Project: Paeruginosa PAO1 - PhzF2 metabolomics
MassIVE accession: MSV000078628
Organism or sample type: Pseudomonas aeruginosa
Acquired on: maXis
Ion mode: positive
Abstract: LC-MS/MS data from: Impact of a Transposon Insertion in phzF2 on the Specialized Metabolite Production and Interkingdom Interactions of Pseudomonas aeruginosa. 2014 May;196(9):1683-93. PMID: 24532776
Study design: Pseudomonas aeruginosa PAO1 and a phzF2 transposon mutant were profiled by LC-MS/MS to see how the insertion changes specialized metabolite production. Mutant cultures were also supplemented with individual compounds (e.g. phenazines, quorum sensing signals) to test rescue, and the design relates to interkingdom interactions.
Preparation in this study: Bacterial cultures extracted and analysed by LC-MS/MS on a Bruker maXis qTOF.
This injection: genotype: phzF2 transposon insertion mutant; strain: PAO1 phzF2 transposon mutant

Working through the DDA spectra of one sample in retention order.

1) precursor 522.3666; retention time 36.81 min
(107.0839 15)
(111.0809 14) C7H11O+
(129.0567 22)
(135.1175 53) C10H15+
(153.1274 100) C10H17O+
(154.1302 18)
(155.0116 15)
(171.1374 88) C10H19O2+
(173.0224 17)
(211.1307 13)
(339.2811 15)
(341.3061 26) C21H41O3+
(357.1855 14)
(381.2585 28)
Call: The ion is C26H52NO9+. Confidence 1.00.

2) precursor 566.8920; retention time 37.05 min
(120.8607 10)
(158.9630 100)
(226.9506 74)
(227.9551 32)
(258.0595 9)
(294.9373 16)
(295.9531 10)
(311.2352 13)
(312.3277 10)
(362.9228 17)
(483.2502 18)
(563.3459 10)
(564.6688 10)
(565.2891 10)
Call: No confident match or formula.

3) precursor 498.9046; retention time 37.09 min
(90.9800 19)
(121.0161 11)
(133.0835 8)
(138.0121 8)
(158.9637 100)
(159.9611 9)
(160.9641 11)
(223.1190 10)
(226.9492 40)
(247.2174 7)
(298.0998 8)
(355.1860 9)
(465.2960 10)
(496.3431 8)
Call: Not annotated.

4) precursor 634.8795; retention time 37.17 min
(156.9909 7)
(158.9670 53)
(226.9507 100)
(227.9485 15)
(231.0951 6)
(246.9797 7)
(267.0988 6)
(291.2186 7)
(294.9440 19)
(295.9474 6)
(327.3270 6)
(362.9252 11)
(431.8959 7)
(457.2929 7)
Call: Unassigned.

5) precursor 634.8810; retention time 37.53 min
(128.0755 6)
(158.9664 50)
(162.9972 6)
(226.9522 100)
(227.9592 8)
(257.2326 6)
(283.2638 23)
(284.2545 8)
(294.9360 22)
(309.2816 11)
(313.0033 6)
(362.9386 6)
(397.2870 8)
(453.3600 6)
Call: Unknown.

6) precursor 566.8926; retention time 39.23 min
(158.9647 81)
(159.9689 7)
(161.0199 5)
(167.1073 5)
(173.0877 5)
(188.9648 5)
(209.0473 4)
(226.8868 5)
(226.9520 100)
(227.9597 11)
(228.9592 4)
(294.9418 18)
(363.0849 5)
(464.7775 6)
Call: No confident match or formula.

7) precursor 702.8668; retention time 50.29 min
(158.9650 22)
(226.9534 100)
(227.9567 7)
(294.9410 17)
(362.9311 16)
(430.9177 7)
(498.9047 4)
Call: No annotation.

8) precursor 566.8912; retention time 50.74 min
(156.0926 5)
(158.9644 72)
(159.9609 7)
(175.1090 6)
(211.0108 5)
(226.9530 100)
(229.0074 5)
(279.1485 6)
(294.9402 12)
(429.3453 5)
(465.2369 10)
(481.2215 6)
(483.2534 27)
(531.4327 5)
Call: Unknown.

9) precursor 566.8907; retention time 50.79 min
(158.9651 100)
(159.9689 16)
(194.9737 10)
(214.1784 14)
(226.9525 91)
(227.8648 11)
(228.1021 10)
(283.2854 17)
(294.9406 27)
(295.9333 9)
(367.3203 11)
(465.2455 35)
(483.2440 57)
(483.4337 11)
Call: Not annotated.

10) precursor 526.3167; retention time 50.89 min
(93.0715 8) C7H9+
(106.0530 12)
(124.0863 8)
(155.0108 24) C3H8O5P+
(158.9651 7)
(173.0205 12) C3H10O6P+
(201.2401 7)
(267.1609 8) C15H23O4+
(267.2671 9) C18H35O+
(285.2758 11)
(339.2857 9)
(341.3057 100) C21H41O3+
(342.3060 29)
(354.3058 21)
Call: The ion is C24H49NO9P+. Confidence 0.99.

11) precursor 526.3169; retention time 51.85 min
(98.9853 5) H4O4P+
(105.0672 5)
(106.0518 10)
(155.0109 19) C3H8O5P+
(173.0174 9)
(247.0608 6) C13H11O5+
(247.2453 5)
(319.9363 5)
(339.2887 12) C21H39O3+
(341.3066 100) C21H41O3+
(341.3626 6)
(342.3056 10)
(353.3023 6) C22H41O3+
(354.3044 9)
Call: The ion is C24H49NO9P+. Confidence 0.99.
